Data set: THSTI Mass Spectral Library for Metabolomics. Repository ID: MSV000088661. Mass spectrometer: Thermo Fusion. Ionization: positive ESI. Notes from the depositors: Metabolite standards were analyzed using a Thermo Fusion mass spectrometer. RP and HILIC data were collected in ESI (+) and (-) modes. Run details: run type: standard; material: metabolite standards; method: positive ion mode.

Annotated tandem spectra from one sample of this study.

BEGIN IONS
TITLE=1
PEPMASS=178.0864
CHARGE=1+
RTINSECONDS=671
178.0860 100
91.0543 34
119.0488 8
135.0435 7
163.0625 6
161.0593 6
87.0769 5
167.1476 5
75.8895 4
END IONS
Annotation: The ion is C10H12NO2+.
Assigned peaks: 91.0543: C7H7+ (C3H5NO2 lost); 119.0488: C8H7O+ (C2H5NO lost); 135.0435: C8H7O2+ (C2H5N lost); 161.0593: C10H9O2+ (NH3 lost); 163.0625: C9H9NO2+•; 178.0860: C10H12NO2+ (precursor)

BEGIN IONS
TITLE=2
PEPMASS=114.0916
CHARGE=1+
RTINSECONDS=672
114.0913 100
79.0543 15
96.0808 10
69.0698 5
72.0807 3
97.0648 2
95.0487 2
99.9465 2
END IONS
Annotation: The ion is C6H12NO+.
Assigned peaks: 69.0698: C5H9+ (CH3NO lost); 72.0807: C4H10N+ (C2H2O lost); 79.0543: C6H7+ (H2O + NH3 lost); 96.0808: C6H10N+ (H2O lost); 97.0648: C6H9O+ (NH3 lost); 114.0913: C6H12NO+ (precursor)

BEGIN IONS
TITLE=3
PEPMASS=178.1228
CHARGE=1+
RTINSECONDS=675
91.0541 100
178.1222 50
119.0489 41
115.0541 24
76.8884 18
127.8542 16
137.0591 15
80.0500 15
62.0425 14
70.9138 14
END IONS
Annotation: Likely formula C11H15NO ([M+H]+, ion C11H16NO+).
Structure candidates for C11H15NO [M+H]+, most likely first: Phenmetrazine, CC1NCCOC1c1ccccc1, p=0.13; none of these, p=0.87
Assigned peaks: 80.0500: C5H6N+ (C6H10O lost); 91.0541: C7H7+ (C4H9NO lost); 115.0541: C9H7+ (C2H9NO lost); 119.0489: C8H7O+ (C3H9N lost); 178.1222: C11H16NO+ (precursor)
